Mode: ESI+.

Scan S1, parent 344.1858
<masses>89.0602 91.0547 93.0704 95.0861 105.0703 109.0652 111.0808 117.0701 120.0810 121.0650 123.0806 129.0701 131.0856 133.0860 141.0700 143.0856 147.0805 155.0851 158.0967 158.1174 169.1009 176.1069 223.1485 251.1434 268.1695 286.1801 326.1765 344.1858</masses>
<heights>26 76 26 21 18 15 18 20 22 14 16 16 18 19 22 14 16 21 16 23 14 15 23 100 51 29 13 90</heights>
<assignment>"" "C7H7+" "C7H9+" "C7H11+" "C8H9+" "C7H9O+" "C7H11O+" "C9H9+" "C8H10N+" "C8H9O+" "" "C10H9+" "C10H11+" "" "C11H9+" "C11H11+" "C10H11O+" "C12H11+" "C11H12N+" "C8H16NO2+" "C13H13+" "C11H14NO+" "C17H19+" "C18H19O+ loss of C2H7NO3" "C18H22NO+ loss of C2H4O3" "C18H24NO2+ loss of C2H2O2" "C20H24NO3+ loss of H2O" "precursor"</assignment>
Annotation?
Composition C20H26NO4+; not identified further. Retention time: 6.5 min.

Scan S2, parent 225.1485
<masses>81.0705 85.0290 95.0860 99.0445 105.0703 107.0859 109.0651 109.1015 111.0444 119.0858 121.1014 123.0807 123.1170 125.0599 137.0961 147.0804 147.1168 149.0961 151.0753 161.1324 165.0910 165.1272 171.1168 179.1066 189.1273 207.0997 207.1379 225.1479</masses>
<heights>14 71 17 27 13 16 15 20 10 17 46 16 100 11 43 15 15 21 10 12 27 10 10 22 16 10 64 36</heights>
<assignment>"C6H9+" "C4H5O2+" "C7H11+" "C5H7O2+" "C8H9+" "C8H11+" "C7H9O+" "C8H13+" "C6H7O2+" "C9H11+" "" "" "C9H15+" "C7H9O2+" "C9H13O+ loss of C4H8O2" "C10H11O+ loss of C3H10O2" "C11H15+ loss of C2H6O3" "C10H13O+ loss of C3H8O2" "C9H11O2+ loss of C4H10O" "C12H17+ loss of CH2O2 + H2O" "C10H13O2+ loss of C3H8O" "C11H17O+ loss of C2H4O2" "C13H15+ loss of 3 H2O" "C11H15O2+ loss of C2H6O" "C13H17O+ loss of 2 H2O" "" "C13H19O2+ loss of H2O" "precursor"</assignment>
Which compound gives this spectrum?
Composition C13H21O3+; not identified further. Retention time: 6.5 min.

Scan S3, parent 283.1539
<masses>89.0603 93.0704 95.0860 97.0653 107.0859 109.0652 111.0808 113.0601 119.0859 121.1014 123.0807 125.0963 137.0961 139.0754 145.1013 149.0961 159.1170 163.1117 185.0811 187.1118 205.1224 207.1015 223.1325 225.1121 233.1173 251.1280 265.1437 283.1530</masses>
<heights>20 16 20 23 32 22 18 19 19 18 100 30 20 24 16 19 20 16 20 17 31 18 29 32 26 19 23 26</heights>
<assignment>"C4H9O2+" "C7H9+" "C7H11+" "C6H9O+" "C8H11+" "C7H9O+" "C7H11O+" "C6H9O2+" "C9H11+" "" "" "C8H13O+" "C9H13O+" "C8H11O2+" "" "C10H13O+" "C12H15+" "C11H15O+" "C9H13O4+ loss of C6H10O" "C13H15O+ loss of C2H8O4" "C13H17O2+ loss of C2H6O3" "C12H15O3+ loss of C3H8O2" "C13H19O3+ loss of C2H4O2" "C12H17O4+ loss of C3H6O" "C14H17O3+ loss of CH6O2" "C14H19O4+ loss of CH4O" "C15H21O4+ loss of H2O" "precursor"</assignment>
What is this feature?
Ion C15H23O5+, likely [M+H]+ of C15H22O5; structure open. Retention time: 6.5 min.
Chance of each structure for C15H22O5 [M+H]+: artemisinin, CC1CCC2C(C)C(=O)OC3OC4(C)CCC1C32OO4: 0.35; CC1CCC2CC(=O)OC3(C)OC4(C)CCC1C23OO4: 0.11; CC1CCC2C(C)C(=O)OC3OC4CC1C32OC4(C)O: 0.10; none of these: 0.44

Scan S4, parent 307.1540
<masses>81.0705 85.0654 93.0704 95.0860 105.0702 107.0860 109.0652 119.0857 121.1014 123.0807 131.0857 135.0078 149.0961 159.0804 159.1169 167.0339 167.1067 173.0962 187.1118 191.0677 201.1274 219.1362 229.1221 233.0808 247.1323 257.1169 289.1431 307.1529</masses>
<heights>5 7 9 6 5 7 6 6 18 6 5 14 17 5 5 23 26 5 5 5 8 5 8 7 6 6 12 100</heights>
<assignment>"C6H9+" "C5H9O+" "C7H9+" "C7H11+" "C8H9+" "C8H11+" "C7H9O+" "C9H11+" "" "" "C10H11+" "" "C10H13O+" "C11H11O+" "C12H15+" "C8H7O4+" "C10H15O2+" "C12H13O+" "C13H15O+" "" "C14H17O+" "" "C15H17O2+ loss of C2H6O3" "C13H13O4+ loss of C4H10O" "C15H19O3+ loss of C2H4O2" "C16H17O3+ loss of CH6O2" "C17H21O4+ loss of H2O" "precursor"</assignment>
Annotation?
Ion C17H23O5+, likely [M+H]+ of C17H22O5; structure open. Retention time: 6.5 min.

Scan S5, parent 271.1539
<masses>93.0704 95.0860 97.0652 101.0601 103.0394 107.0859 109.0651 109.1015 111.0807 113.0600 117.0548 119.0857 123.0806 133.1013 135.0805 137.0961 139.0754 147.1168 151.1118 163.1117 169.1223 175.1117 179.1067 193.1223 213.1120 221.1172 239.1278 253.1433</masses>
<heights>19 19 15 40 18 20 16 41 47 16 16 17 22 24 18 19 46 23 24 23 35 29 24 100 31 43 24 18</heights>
<assignment>"C7H9+" "C7H11+" "C6H9O+" "C5H9O2+" "C4H7O3+" "C8H11+" "C7H9O+" "C8H13+" "C7H11O+" "C6H9O2+" "C5H9O3+" "C9H11+" "" "" "C9H11O+" "C9H13O+" "C8H11O2+" "C11H15+" "C10H15O+" "C11H15O+" "C10H17O2+" "C12H15O+ loss of C2H8O4" "C11H15O2+ loss of C3H8O3" "C12H17O2+ loss of C2H6O3" "C11H17O4+ loss of C3H6O" "C13H17O3+ loss of CH6O2" "C13H19O4+ loss of CH4O" "C14H21O4+ loss of H2O"</assignment>
Which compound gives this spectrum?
Composition C14H23O5+; not identified further. Retention time: 6.5 min.

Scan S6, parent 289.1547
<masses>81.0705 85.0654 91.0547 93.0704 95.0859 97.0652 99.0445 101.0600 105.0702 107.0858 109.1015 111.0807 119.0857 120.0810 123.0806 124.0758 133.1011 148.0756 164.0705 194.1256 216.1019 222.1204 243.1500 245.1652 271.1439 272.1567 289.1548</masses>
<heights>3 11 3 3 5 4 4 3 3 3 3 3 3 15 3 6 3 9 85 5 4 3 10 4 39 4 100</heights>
<assignment>"" "C5H9O+" "C7H7+" "" "C7H11+" "C6H9O+" "C5H7O2+" "" "" "" "" "C7H11O+" "" "C8H10N+" "" "C7H10NO+" "" "C9H10NO+" "C9H10NO2+" "" "C13H14NO2+ loss of C3H7NO" "" "C15H19N2O+ loss of CH2O2" "C15H21N2O+ loss of CO2" "C16H19N2O2+ loss of H2O" "" "precursor"</assignment>
What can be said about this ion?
Composition C16H21N2O3+; not identified further. Retention time: 6.5 min.

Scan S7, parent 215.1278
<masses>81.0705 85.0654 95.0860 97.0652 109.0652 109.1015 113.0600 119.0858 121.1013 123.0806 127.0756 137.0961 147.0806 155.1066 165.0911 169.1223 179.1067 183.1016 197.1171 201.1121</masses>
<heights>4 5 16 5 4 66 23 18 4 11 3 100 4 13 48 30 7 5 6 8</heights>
<assignment>"C6H9+" "C5H9O+" "C7H11+" "C6H9O+" "C7H9O+" "C8H13+" "C6H9O2+" "C9H11+ loss of C2H8O4" "" "" "" "C9H13O+ loss of C2H6O3" "" "C9H15O2+ loss of C2H4O2" "C10H13O2+ loss of CH6O2" "C10H17O2+ loss of CH2O2" "C11H15O2+ loss of 2 H2O" "C10H15O3+ loss of CH4O" "C11H17O3+ loss of H2O" "C10H17O4+ loss of CH2"</assignment>
Annotation?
Composition C11H19O4+; not identified further. Retention time: 6.5 min.

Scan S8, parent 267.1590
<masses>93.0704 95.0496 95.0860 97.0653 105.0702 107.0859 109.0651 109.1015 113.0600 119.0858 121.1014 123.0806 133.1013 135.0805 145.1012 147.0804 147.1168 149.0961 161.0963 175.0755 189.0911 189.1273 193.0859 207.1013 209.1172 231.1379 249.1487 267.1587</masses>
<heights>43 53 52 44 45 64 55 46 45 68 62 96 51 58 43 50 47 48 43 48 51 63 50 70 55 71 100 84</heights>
<assignment>"C7H9+" "C6H7O+" "C7H11+" "C6H9O+" "C8H9+" "C8H11+" "C7H9O+" "C8H13+" "C6H9O2+" "C9H11+" "" "" "" "C9H11O+" "" "C10H11O+" "C11H15+" "C10H13O+" "C11H13O+" "" "C12H13O2+ loss of C3H10O2" "C13H17O+ loss of C2H6O3" "C11H13O3+ loss of C4H10O" "C12H15O3+ loss of C3H8O" "C12H17O3+ loss of C3H6O" "C15H19O2+ loss of 2 H2O" "C15H21O3+ loss of H2O" "precursor"</assignment>
What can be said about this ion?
Composition C15H23O4+; not identified further. Retention time: 6.5 min.

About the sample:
Source given for the study: environmental samples
MS platform: Q Exactive
Material: seawater dissolved organic matter
Method: positive mode
Extract: PPL solid-phase extraction
Project: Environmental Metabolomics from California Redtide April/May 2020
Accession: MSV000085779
